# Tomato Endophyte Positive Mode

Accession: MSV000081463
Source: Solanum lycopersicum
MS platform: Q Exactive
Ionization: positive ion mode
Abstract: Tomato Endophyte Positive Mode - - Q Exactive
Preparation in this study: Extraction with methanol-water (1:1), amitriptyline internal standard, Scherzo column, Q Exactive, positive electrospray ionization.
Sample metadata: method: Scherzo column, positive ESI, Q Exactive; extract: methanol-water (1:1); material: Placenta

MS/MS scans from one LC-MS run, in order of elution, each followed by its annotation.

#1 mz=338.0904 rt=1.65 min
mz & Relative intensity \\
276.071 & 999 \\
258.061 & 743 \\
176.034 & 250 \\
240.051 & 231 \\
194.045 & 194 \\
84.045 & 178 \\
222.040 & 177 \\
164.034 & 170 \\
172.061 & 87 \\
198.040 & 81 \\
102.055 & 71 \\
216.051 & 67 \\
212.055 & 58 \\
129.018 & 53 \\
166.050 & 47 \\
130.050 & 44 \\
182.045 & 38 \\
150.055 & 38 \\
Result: The ion is best explained as C12H20NO8S+.
Peak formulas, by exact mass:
  m/z 84.045 C4H6NO+
  m/z 102.055 C4H8NO2+
  m/z 129.018 C5H5O4+
  m/z 130.050 C5H8NO3+
  m/z 164.034 C8H6NO3+
  m/z 166.050 C8H8NO3+
  m/z 172.061 C7H10NO4+
  m/z 176.034 C9H6NO3+
  m/z 194.045 C9H8NO4+
  m/z 198.040 C8H8NO5+
  m/z 212.055 C9H10NO5+
  m/z 216.051 C8H10NO6+
  m/z 222.040 C10H8NO5+
  m/z 240.051 C10H10NO6+ (loss of C2H10O2S)
  m/z 258.061 C10H12NO7+ (loss of C2H8OS)
  m/z 276.071 C10H14NO8+ (loss of C2H6S)

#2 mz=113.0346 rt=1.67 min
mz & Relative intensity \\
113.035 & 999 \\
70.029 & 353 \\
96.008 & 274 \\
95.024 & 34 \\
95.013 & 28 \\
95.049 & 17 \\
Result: Ion C4H5N2O2+, likely [M+H]+ of C4H4N2O2; structure open. Likely class: Diazines.
Chance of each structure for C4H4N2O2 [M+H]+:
  Uracil, O=c1cc[nH]c(=O)[nH]1: 0.22
  4-iminooxazin-3-one, N=c1cco[nH]c1=O: 0.05
  not listed: 0.73
Peak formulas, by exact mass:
  m/z 70.029 C3H4NO+ (loss of HNCO)
  m/z 95.024 C4H3N2O+ (loss of H2O)
  m/z 96.008 C4H2NO2+ (loss of NH3)
  m/z 113.035 C4H5N2O2+ precursor

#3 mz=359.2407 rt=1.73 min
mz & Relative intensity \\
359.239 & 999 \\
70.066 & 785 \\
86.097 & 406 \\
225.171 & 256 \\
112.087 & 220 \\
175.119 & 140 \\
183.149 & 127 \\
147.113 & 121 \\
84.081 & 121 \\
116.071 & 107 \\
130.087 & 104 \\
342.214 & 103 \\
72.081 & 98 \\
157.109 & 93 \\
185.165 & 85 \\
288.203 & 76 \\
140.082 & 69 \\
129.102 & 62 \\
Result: Ion C15H31N6O4+, likely [M+H]+ of C15H30N6O4; structure open. Likely class: Polypeptides.
Chance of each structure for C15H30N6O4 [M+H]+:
  Arg-Leu-Ala, CC(C)CC(NC(=O)C(N)CCCN=C(N)N)C(=O)NC(C)C(=O)O: 0.16
  Arg-Ile-Ala, CCC(C)C(NC(=O)C(N)CCCN=C(N)N)C(=O)NC(C)C(=O)O: 0.09
  not listed: 0.75
Peak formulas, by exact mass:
  m/z 70.066 C4H8N+
  m/z 72.081 C4H10N+
  m/z 84.081 C5H10N+
  m/z 86.097 C5H12N+
  m/z 112.087 C5H10N3+
  m/z 116.071 C5H10NO2+
  m/z 129.102 C6H13N2O+
  m/z 130.087 C6H12NO2+
  m/z 140.082 C6H10N3O+
  m/z 147.113 C6H15N2O2+
  m/z 157.109 C6H13N4O+
  m/z 175.119 C6H15N4O2+
  m/z 183.149 C10H19N2O+
  m/z 185.165 C10H21N2O+
  m/z 225.171 C11H21N4O+
  m/z 288.203 C12H26N5O3+ (loss of C3H5NO)
  m/z 342.214 C15H28N5O4+ (loss of NH3)
  m/z 359.239 C15H31N6O4+ precursor

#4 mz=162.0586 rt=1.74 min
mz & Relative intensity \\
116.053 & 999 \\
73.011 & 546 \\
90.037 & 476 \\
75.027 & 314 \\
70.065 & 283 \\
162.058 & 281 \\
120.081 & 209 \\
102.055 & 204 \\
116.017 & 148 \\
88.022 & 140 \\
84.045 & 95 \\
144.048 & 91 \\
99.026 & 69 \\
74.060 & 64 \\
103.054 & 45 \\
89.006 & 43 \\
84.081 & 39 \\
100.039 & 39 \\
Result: The ion is C6H12NO2S+.
Chance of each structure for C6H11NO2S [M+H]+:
  2-methyl-1,3-thiazinane-4-carboxylic acid, CC1NC(C(=O)O)CCS1: 0.07
  2-(ethenylamino)-4-sulfanylbutanoic acid, C=CNC(CCS)C(=O)O: 0.06
  O=C1SCCC1NCCO (in silico): 0.05
  not listed: 0.82
Peak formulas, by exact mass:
  m/z 70.065 C4H8N+ (loss of C2H4O2S)
  m/z 73.011 C3H5S+ (loss of C3H7NO2)
  m/z 74.060 C3H8NO+ (loss of C3H4OS)
  m/z 75.027 C3H7S+ (loss of C3H5NO2)
  m/z 84.045 C4H6NO+ (loss of C2H6OS)
  m/z 88.022 C3H6NS+ (loss of C3H6O2)
  m/z 89.006 C3H5OS+ (loss of C3H7NO)
  m/z 90.037 C3H8NS+ (loss of C3H4O2)
  m/z 99.026 C5H7S+ (loss of CH5NO2)
  m/z 102.055 C4H8NO2+ (loss of C2H4S)
  m/z 116.017 C4H6NOS+ (loss of C2H6O)
  m/z 116.053 C5H10NS+ (loss of CH2O2)
  m/z 144.048 C6H10NOS+ (loss of H2O)
  m/z 162.058 C6H12NO2S+ precursor

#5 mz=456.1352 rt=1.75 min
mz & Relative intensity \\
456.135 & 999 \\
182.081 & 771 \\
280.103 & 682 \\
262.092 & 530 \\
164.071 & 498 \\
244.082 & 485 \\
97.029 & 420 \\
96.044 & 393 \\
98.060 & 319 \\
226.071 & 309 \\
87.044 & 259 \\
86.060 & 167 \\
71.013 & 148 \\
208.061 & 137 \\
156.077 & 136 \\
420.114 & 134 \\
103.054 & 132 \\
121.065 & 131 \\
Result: The ion is C16H26NO14+.
Peak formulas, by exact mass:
  m/z 71.013 C3H3O2+
  m/z 86.060 C4H8NO+
  m/z 87.044 C4H7O2+
  m/z 96.044 C5H6NO+
  m/z 97.029 C5H5O2+
  m/z 98.060 C5H8NO+
  m/z 103.054 C8H7+
  m/z 121.065 C8H9O+
  m/z 164.071 C9H10NO2+
  m/z 182.081 C9H12NO3+
  m/z 208.061 C10H10NO4+
  m/z 226.071 C10H12NO5+
  m/z 244.082 C10H14NO6+
  m/z 262.092 C10H16NO7+
  m/z 280.103 C10H18NO8+
  m/z 420.114 C16H22NO12+ (loss of 2 H2O)
  m/z 456.135 C16H26NO14+ precursor

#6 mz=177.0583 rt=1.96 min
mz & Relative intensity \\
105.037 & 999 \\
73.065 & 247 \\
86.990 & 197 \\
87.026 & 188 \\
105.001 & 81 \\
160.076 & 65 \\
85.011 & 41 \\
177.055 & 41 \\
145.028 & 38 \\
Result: The ion is C7H13O3S+.
Peak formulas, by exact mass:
  m/z 73.065 C4H9O+
  m/z 85.011 C4H5S+ (loss of C3H8O3)
  m/z 86.990 C3H3OS+ (loss of C4H10O2)
  m/z 87.026 C4H7S+ (loss of C3H6O3)
  m/z 105.001 C3H5O2S+ (loss of C4H8O)
  m/z 105.037 C4H9OS+ (loss of C3H4O2)

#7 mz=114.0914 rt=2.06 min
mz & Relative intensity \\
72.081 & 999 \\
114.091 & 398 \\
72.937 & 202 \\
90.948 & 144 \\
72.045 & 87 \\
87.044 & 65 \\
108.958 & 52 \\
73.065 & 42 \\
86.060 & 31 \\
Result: The ion is C6H12NO+.
Peak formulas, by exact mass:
  m/z 72.045 C3H6NO+ (loss of C3H6)
  m/z 72.081 C4H10N+ (loss of C2H2O)
  m/z 73.065 C4H9O+ (loss of C2H3N)
  m/z 114.091 C6H12NO+ precursor

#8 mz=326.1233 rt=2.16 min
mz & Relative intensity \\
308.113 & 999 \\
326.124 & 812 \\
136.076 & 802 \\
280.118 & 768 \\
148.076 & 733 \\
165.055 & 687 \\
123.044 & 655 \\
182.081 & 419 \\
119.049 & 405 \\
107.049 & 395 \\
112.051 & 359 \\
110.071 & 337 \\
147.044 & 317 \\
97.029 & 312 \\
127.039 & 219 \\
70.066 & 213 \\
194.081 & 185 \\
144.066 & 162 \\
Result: The ion is C15H20NO7+. Likely class: Carboxylic acids and derivatives.
Peak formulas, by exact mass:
  m/z 70.066 C4H8N+
  m/z 97.029 C5H5O2+
  m/z 107.049 C7H7O+
  m/z 119.049 C8H7O+
  m/z 123.044 C7H7O2+
  m/z 127.039 C6H7O3+
  m/z 136.076 C8H10NO+
  m/z 144.066 C6H10NO3+
  m/z 147.044 C9H7O2+
  m/z 148.076 C9H10NO+
  m/z 165.055 C9H9O3+
  m/z 182.081 C9H12NO3+
  m/z 194.081 C10H12NO3+
  m/z 280.118 C14H18NO5+ (loss of CH2O2)
  m/z 308.113 C15H18NO6+ (loss of H2O)
  m/z 326.124 C15H20NO7+ precursor

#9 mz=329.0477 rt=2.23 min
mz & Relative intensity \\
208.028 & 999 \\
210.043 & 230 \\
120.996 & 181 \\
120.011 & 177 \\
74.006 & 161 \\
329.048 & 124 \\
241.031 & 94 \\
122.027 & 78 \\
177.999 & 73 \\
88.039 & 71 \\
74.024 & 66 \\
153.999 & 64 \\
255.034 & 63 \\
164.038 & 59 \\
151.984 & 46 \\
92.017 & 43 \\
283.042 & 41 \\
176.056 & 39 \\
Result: Ion C9H17N2O7S2+, likely [M+H]+ of C9H16N2O7S2; structure open. Likely class: Carboxylic acids and derivatives.
Chance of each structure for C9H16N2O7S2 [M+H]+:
  NC(CSSCC(NC(=O)C(O)CO)C(=O)O)C(=O)O: 0.19
  NC(CSSCC(N)C(=O)OCC(O)C(=O)O)C(=O)O (in silico): 0.05
  not listed: 0.76
Peak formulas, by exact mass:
  m/z 74.006 C2H4NS+
  m/z 74.024 C2H4NO2+
  m/z 88.039 C3H6NO2+
  m/z 92.017 C2H6NOS+
  m/z 120.011 C3H6NO2S+
  m/z 120.996 C3H5O3S+
  m/z 122.027 C3H8NO2S+
  m/z 164.038 C5H10NO3S+
  m/z 208.028 C6H10NO5S+
  m/z 210.043 C6H12NO5S+
  m/z 241.031 C6H13N2O4S2+ (loss of C3H4O3)
  m/z 283.042 C8H15N2O5S2+ (loss of CH2O2)
  m/z 329.048 C9H17N2O7S2+ precursor

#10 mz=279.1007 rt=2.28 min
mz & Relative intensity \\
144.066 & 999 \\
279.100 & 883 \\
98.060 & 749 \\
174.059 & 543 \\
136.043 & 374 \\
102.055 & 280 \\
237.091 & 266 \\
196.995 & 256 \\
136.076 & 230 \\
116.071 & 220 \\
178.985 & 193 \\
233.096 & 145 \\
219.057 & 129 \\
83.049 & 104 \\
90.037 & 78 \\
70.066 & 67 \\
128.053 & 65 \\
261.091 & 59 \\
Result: Ion C10H19N2O5S+, likely [M+H]+ of C10H18N2O5S; structure open. Likely class: Carboxylic acids and derivatives.
Chance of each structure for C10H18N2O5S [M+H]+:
  CC(=O)NC(CCSCCC(N)C(=O)O)C(=O)O (in silico): 0.17
  not listed: 0.83
Peak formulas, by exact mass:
  m/z 70.066 C4H8N+
  m/z 83.049 C5H7O+
  m/z 90.037 C3H8NS+
  m/z 98.060 C5H8NO+
  m/z 102.055 C4H8NO2+
  m/z 116.071 C5H10NO2+
  m/z 128.053 C6H10NS+
  m/z 136.043 C4H10NO2S+
  m/z 136.076 C8H10NO+
  m/z 144.066 C6H10NO3+
  m/z 174.059 C7H12NO2S+
  m/z 233.096 C9H17N2O3S+ (loss of CH2O2)
  m/z 237.091 C8H17N2O4S+ (loss of C2H2O)
  m/z 261.091 C10H17N2O4S+ (loss of H2O)
  m/z 279.100 C10H19N2O5S+ precursor

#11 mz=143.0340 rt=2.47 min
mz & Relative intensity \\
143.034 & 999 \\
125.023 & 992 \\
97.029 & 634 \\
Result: Ion C6H7O4+, likely [M+H]+ of C6H6O4; structure open.
Peak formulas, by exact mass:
  m/z 97.029 C5H5O2+ (loss of CH2O2)
  m/z 125.023 C6H5O3+ (loss of H2O)
  m/z 143.034 C6H7O4+ precursor

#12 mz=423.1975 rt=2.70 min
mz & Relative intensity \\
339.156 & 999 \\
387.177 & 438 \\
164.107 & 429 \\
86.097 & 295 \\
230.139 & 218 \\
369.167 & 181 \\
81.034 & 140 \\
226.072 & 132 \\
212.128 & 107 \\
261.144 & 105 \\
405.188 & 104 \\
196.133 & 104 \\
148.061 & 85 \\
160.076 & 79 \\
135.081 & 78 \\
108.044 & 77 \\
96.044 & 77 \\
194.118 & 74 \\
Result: Ion C17H31N2O10+, likely [M+H]+ of C17H30N2O10; structure open. Likely class: Carboxylic acids and derivatives.
Chance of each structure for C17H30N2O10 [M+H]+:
  N-Fructosyl isoleucylglutamate, CCC(C)C(NCC1(O)OCC(O)C(O)C1O)C(=O)NC(CCC(=O)O)C(=O)O: 0.14
  CC(C)CC(NCC(=O)C(O)C(O)C(O)CO)C(=O)NC(CCC(=O)O)C(=O)O (in silico): 0.10
  not listed: 0.76
Peak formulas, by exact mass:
  m/z 81.034 C5H5O+
  m/z 86.097 C5H12N+
  m/z 96.044 C5H6NO+
  m/z 108.044 C6H6NO+
  m/z 135.081 C9H11O+
  m/z 148.061 C5H10NO4+
  m/z 160.076 C10H10NO+
  m/z 164.107 C10H14NO+
  m/z 194.118 C11H16NO2+
  m/z 196.133 C11H18NO2+
  m/z 212.128 C11H18NO3+
  m/z 226.072 C10H12NO5+
  m/z 230.139 C11H20NO4+
  m/z 261.144 C11H21N2O5+
  m/z 339.156 C16H23N2O6+ (loss of CH8O4)
  m/z 369.167 C17H25N2O7+ (loss of 3 H2O)
  m/z 387.177 C17H27N2O8+ (loss of 2 H2O)
  m/z 405.188 C17H29N2O9+ (loss of H2O)

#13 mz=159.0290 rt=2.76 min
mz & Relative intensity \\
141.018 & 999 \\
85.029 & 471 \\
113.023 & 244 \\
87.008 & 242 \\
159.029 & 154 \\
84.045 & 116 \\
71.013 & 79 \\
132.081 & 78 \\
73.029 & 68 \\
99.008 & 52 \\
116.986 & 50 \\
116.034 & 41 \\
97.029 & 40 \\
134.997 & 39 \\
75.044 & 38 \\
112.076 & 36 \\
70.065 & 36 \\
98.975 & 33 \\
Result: The ion is C6H7O5+.
Peak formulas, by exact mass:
  m/z 71.013 C3H3O2+ (loss of C3H4O3)
  m/z 73.029 C3H5O2+ (loss of C3H2O3)
  m/z 85.029 C4H5O2+ (loss of C2H2O3)
  m/z 87.008 C3H3O3+ (loss of C3H4O2)
  m/z 97.029 C5H5O2+ (loss of CH2O3)
  m/z 99.008 C4H3O3+ (loss of C2H4O2)
  m/z 113.023 C5H5O3+ (loss of CH2O2)
  m/z 141.018 C6H5O4+ (loss of H2O)
  m/z 159.029 C6H7O5+ precursor

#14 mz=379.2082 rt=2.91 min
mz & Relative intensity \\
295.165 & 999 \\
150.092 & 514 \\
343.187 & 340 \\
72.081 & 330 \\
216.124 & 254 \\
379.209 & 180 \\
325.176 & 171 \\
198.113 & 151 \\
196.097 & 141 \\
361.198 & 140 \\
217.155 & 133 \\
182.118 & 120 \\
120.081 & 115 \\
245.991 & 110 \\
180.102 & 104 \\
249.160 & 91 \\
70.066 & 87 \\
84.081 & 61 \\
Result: Ion C16H31N2O8+, likely [M+H]+ of C16H30N2O8; structure open.
Chance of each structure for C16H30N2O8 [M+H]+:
  CC(C)C(NC(=O)C(NCC(=O)C(O)C(O)C(O)CO)C(C)C)C(=O)O (in silico): 0.12
  CC(C)C(NC(=O)C(NCC1(O)OC(CO)C(O)C1O)C(C)C)C(=O)O (in silico): 0.04
  not listed: 0.84
Peak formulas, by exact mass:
  m/z 70.066 C4H8N+
  m/z 72.081 C4H10N+
  m/z 84.081 C5H10N+
  m/z 120.081 C8H10N+
  m/z 150.092 C9H12NO+
  m/z 180.102 C10H14NO2+
  m/z 182.118 C10H16NO2+
  m/z 196.097 C10H14NO3+
  m/z 198.113 C10H16NO3+
  m/z 216.124 C10H18NO4+
  m/z 217.155 C10H21N2O3+
  m/z 249.160 C14H21N2O2+
  m/z 295.165 C15H23N2O4+ (loss of CH8O4)
  m/z 325.176 C16H25N2O5+ (loss of 3 H2O)
  m/z 343.187 C16H27N2O6+ (loss of 2 H2O)
  m/z 361.198 C16H29N2O7+ (loss of H2O)
  m/z 379.209 C16H31N2O8+ precursor

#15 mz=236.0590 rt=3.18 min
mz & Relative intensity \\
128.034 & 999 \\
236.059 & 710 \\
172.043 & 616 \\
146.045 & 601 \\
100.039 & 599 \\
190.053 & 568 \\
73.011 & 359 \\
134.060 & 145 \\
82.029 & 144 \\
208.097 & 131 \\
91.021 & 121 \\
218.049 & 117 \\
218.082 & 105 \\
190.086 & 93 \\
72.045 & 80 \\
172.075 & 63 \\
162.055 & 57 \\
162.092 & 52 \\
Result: The ion is C8H14NO5S+. Likely class: Carboxylic acids and derivatives.
Peak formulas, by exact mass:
  m/z 72.045 C3H6NO+
  m/z 73.011 C3H5S+
  m/z 82.029 C4H4NO+
  m/z 91.021 C3H7OS+
  m/z 100.039 C4H6NO2+
  m/z 128.034 C5H6NO3+
  m/z 134.060 C8H8NO+
  m/z 146.045 C5H8NO4+ (loss of C3H6OS)
  m/z 172.043 C7H10NO2S+ (loss of CH2O2 + H2O)
  m/z 190.053 C7H12NO3S+ (loss of CH2O2)
  m/z 218.049 C8H12NO4S+ (loss of H2O)
  m/z 236.059 C8H14NO5S+ precursor

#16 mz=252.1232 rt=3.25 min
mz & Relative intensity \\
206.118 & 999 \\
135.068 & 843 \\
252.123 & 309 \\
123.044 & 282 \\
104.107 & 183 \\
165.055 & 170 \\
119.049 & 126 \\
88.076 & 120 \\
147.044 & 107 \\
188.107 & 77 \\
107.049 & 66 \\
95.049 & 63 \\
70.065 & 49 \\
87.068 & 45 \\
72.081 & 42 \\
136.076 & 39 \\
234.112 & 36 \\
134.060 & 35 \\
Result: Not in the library, but it fragments like a known compound (CC(CO)NC(Cc1ccc(O)cc1)C(=O)O) offset by +12.0000 = +C. Ion C13H18NO4+, neutral C13H17NO4. The formula is firmer than the structure.
Peak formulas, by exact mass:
  m/z 88.076 C4H10NO+
  m/z 119.049 C8H7O+
  m/z 123.044 C7H7O2+
  m/z 135.068 C8H9NO+•
  m/z 136.076 C8H10NO+
  m/z 147.044 C9H7O2+
  m/z 165.055 C9H9O3+ (loss of C4H9NO)
  m/z 188.107 C12H14NO+ (loss of CH2O2 + H2O)
  m/z 206.118 C12H16NO2+ (loss of CH2O2)
  m/z 234.112 C13H16NO3+ (loss of H2O)
  m/z 252.123 C13H18NO4+ precursor

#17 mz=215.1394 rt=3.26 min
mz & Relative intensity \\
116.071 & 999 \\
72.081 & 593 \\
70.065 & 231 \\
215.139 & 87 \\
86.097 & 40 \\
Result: The ion is C10H19N2O3+. Likely class: Carboxylic acids and derivatives.
Peak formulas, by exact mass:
  m/z 70.065 C4H8N+
  m/z 72.081 C4H10N+
  m/z 86.097 C5H12N+
  m/z 116.071 C5H10NO2+ (loss of C5H9NO)
  m/z 215.139 C10H19N2O3+ precursor

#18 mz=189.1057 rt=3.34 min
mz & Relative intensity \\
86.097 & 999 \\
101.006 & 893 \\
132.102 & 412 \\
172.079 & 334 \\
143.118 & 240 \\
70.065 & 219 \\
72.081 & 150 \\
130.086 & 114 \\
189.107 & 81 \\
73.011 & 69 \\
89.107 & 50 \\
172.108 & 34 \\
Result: Ion C8H17N2OS+, likely [M+H]+ of C8H16N2OS; structure open. Likely class: Carboxylic acids and derivatives.
Chance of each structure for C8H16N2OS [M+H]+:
  N-(4-aminobutyl)-3-methylsulfanylprop-2-enamide, CSC=CC(=O)NCCCCN: 0.46
  not listed: 0.54
Peak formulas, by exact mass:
  m/z 70.065 C4H8N+
  m/z 72.081 C4H10N+
  m/z 73.011 C3H5S+
  m/z 86.097 C5H12N+
  m/z 89.107 C4H13N2+ (loss of C4H4OS)
  m/z 101.006 C4H5OS+ (loss of C4H12N2)
  m/z 143.118 C7H15N2O+ (loss of CH2S)
  m/z 172.079 C8H14NOS+ (loss of NH3)
  m/z 189.107 C8H17N2OS+ precursor

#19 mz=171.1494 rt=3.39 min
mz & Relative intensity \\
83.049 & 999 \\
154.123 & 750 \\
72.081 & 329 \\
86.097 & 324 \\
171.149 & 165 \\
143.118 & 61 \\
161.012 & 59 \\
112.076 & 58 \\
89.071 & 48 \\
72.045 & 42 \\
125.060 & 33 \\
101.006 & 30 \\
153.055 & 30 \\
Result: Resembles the [M+H]+ spectrum of N1-Acetylspermidine (CC(=O)NCCCNCCCCN, m/z 188.1757); the precursor differs by -H3N. That gives C9H19N2O+. The formula is firmer than the structure.
Peak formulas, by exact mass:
  m/z 72.045 C3H6NO+ (loss of C6H13N)
  m/z 72.081 C4H10N+ (loss of C5H9NO)
  m/z 83.049 C5H7O+ (loss of C4H12N2)
  m/z 86.097 C5H12N+ (loss of C4H7NO)
  m/z 112.076 C6H10NO+ (loss of C3H9N)
  m/z 143.118 C7H15N2O+ (loss of C2H4)
  m/z 154.123 C9H16NO+ (loss of NH3)
  m/z 171.149 C9H19N2O+ precursor

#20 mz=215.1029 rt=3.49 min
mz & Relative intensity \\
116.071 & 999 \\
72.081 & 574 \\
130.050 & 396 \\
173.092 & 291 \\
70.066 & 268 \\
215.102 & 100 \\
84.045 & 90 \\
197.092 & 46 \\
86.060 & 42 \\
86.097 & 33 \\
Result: The ion is C9H15N2O4+. Likely class: Carboxylic acids and derivatives.
Peak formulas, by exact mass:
  m/z 70.066 C4H8N+
  m/z 72.081 C4H10N+
  m/z 84.045 C4H6NO+
  m/z 86.060 C4H8NO+
  m/z 116.071 C5H10NO2+ (loss of C4H5NO2)
  m/z 130.050 C5H8NO3+ (loss of C4H7NO)
  m/z 173.092 C7H13N2O3+ (loss of C2H2O)
  m/z 197.092 C9H13N2O3+ (loss of H2O)
  m/z 215.102 C9H15N2O4+ precursor

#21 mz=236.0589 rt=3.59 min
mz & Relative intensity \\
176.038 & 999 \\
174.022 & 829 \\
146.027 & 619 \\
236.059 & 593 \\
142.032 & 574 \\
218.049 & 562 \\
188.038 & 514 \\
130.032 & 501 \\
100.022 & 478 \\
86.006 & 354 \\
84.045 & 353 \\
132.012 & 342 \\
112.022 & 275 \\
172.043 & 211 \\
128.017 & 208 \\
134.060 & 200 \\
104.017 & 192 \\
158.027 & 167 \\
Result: The ion is C8H14NO5S+.
Peak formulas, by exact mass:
  m/z 84.045 C4H6NO+
  m/z 86.006 C3H4NS+
  m/z 100.022 C4H6NS+
  m/z 104.017 C3H6NOS+
  m/z 112.022 C5H6NS+
  m/z 128.017 C5H6NOS+
  m/z 130.032 C5H8NOS+
  m/z 132.012 C4H6NO2S+
  m/z 134.060 C8H8NO+
  m/z 142.032 C6H8NOS+ (loss of C2H6O4)
  m/z 146.027 C5H8NO2S+ (loss of C3H6O3)
  m/z 158.027 C6H8NO2S+ (loss of C2H6O3)
  m/z 172.043 C7H10NO2S+ (loss of CH2O2 + H2O)
  m/z 174.022 C6H8NO3S+ (loss of C2H6O2)
  m/z 176.038 C6H10NO3S+ (loss of C2H4O2)
  m/z 188.038 C7H10NO3S+ (loss of CH4O2)
  m/z 218.049 C8H12NO4S+ (loss of H2O)
  m/z 236.059 C8H14NO5S+ precursor

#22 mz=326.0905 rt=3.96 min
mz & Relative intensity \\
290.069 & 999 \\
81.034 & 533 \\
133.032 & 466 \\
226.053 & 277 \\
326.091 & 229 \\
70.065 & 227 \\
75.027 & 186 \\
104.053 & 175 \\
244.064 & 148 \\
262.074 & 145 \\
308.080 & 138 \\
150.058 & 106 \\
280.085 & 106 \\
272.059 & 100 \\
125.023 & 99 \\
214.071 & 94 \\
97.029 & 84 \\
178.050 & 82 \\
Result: Ion C11H20NO8S+, likely [M+H]+ of C11H19NO8S; structure open. Likely class: Carboxylic acids and derivatives.
Chance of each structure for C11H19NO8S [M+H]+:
  CSCCC(NC(=O)C1OC(O)C(O)C(O)C1O)C(=O)O (in silico): 0.17
  not listed: 0.83
Peak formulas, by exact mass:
  m/z 70.065 C4H8N+
  m/z 75.027 C3H7S+
  m/z 81.034 C5H5O+
  m/z 97.029 C5H5O2+
  m/z 104.053 C4H10NS+
  m/z 125.023 C6H5O3+
  m/z 133.032 C5H9O2S+
  m/z 150.058 C5H12NO2S+
  m/z 178.050 C9H8NO3+
  m/z 214.071 C9H12NO5+
  m/z 226.053 C10H12NO3S+
  m/z 244.064 C10H14NO4S+ (loss of CH6O4)
  m/z 262.074 C10H16NO5S+ (loss of CH2O2 + H2O)
  m/z 272.059 C11H14NO5S+ (loss of 3 H2O)
  m/z 280.085 C10H18NO6S+ (loss of CH2O2)
  m/z 290.069 C11H16NO6S+ (loss of 2 H2O)
  m/z 308.080 C11H18NO7S+ (loss of H2O)
  m/z 326.091 C11H20NO8S+ precursor

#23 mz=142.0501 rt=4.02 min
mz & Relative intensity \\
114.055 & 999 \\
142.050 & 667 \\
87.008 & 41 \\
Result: Tentative composition C6H8NO3+.
Peak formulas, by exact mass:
  m/z 87.008 C3H3O3+ (loss of C3H5N)
  m/z 114.055 C5H8NO2+ (loss of CO)
  m/z 142.050 C6H8NO3+ precursor

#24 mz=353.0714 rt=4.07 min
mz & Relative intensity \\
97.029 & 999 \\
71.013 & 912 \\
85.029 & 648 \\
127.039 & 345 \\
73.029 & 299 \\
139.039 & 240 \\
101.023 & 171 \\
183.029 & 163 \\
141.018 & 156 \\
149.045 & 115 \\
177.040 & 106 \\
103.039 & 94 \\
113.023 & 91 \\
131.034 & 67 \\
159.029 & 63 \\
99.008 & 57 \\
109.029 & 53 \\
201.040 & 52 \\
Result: The ion is C12H17O12+.
Peak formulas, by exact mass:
  m/z 71.013 C3H3O2+
  m/z 73.029 C3H5O2+
  m/z 85.029 C4H5O2+
  m/z 97.029 C5H5O2+
  m/z 99.008 C4H3O3+
  m/z 101.023 C4H5O3+
  m/z 103.039 C4H7O3+
  m/z 109.029 C6H5O2+
  m/z 113.023 C5H5O3+
  m/z 127.039 C6H7O3+
  m/z 131.034 C5H7O4+
  m/z 139.039 C7H7O3+
  m/z 141.018 C6H5O4+
  m/z 149.045 C5H9O5+
  m/z 159.029 C6H7O5+
  m/z 177.040 C6H9O6+
  m/z 183.029 C8H7O5+
  m/z 201.040 C8H9O6+

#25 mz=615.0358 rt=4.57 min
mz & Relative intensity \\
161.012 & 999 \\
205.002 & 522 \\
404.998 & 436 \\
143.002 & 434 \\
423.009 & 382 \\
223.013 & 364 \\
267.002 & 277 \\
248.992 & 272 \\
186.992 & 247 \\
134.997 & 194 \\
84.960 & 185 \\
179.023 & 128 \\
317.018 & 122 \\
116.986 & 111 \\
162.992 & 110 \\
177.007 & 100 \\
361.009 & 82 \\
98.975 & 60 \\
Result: Unknown.

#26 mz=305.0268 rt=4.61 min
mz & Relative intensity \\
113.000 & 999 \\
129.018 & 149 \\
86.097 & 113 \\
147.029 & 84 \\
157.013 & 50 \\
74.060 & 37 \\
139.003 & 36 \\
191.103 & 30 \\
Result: Unassigned.

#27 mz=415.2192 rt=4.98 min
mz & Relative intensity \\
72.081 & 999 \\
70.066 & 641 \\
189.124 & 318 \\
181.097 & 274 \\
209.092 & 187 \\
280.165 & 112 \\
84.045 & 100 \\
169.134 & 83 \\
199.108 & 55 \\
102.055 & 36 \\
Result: Ion C18H31N4O7+, likely [M+H]+ of C18H30N4O7; structure open. Likely class: Polypeptides.
Chance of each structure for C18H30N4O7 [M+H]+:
  CC(NC(=O)C(NC(=O)C1CCCN1C(=O)C(N)CCC(=O)O)C(C)C)C(=O)O (in silico): 0.15
  not listed: 0.85
Peak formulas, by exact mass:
  m/z 70.066 C4H8N+
  m/z 72.081 C4H10N+
  m/z 84.045 C4H6NO+
  m/z 169.134 C9H17N2O+
  m/z 181.097 C9H13N2O2+
  m/z 189.124 C8H17N2O3+
  m/z 199.108 C9H15N2O3+
  m/z 209.092 C10H13N2O3+
  m/z 280.165 C14H22N3O3+

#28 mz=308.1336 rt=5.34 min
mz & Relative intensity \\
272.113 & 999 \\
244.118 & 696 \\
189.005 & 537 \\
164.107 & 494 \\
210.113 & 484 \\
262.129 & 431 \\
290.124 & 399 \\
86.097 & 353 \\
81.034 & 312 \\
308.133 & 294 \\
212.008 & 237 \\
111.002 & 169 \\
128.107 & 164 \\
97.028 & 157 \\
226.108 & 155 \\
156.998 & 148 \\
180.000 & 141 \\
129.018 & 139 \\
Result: Ion C12H22NO8+, likely [M+H]+ of C12H21NO8; structure open.
Chance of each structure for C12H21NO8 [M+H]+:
  CC(C)CC(NC(=O)C(O)C(O)C(O)C(O)C=O)C(=O)O (in silico): 0.11
  CC(C)CC(NC(=O)C1OC(O)C(O)C(O)C1O)C(=O)O (in silico): 0.05
  not listed: 0.84
Peak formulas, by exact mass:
  m/z 81.034 C5H5O+
  m/z 86.097 C5H12N+
  m/z 97.028 C5H5O2+
  m/z 128.107 C7H14NO+
  m/z 129.018 C5H5O4+
  m/z 156.998 C2H5O8+
  m/z 164.107 C10H14NO+
  m/z 210.113 C11H16NO3+ (loss of CH6O5)
  m/z 226.108 C11H16NO4+ (loss of CH6O4)
  m/z 244.118 C11H18NO5+ (loss of CH2O2 + H2O)
  m/z 262.129 C11H20NO6+ (loss of CH2O2)
  m/z 272.113 C12H18NO6+ (loss of 2 H2O)
  m/z 290.124 C12H20NO7+ (loss of H2O)
  m/z 308.133 C12H22NO8+ precursor

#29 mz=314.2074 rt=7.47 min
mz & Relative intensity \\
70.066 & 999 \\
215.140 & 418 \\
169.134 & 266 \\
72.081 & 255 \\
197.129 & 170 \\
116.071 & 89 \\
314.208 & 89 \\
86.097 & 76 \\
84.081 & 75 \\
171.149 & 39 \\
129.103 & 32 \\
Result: Ion C15H28N3O4+, likely [M+H]+ of C15H27N3O4; structure open. Likely class: Carboxylic acids and derivatives.
Chance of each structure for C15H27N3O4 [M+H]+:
  Val-Pro-Val, CC(C)C(N)C(=O)N1CCCC1C(=O)NC(C(=O)O)C(C)C: 0.22
  Pro-Val-Val, CC(C)C(NC(=O)C(NC(=O)C1CCCN1)C(C)C)C(=O)O: 0.08
  Val-Val-Pro, CC(C)C(N)C(=O)NC(C(=O)N1CCCC1C(=O)O)C(C)C: 0.06
  not listed: 0.64
Peak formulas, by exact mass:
  m/z 70.066 C4H8N+
  m/z 72.081 C4H10N+
  m/z 84.081 C5H10N+
  m/z 86.097 C5H12N+
  m/z 116.071 C5H10NO2+
  m/z 169.134 C9H17N2O+
  m/z 197.129 C10H17N2O2+
  m/z 215.140 C10H19N2O3+ (loss of C5H9NO)
  m/z 314.208 C15H28N3O4+ precursor
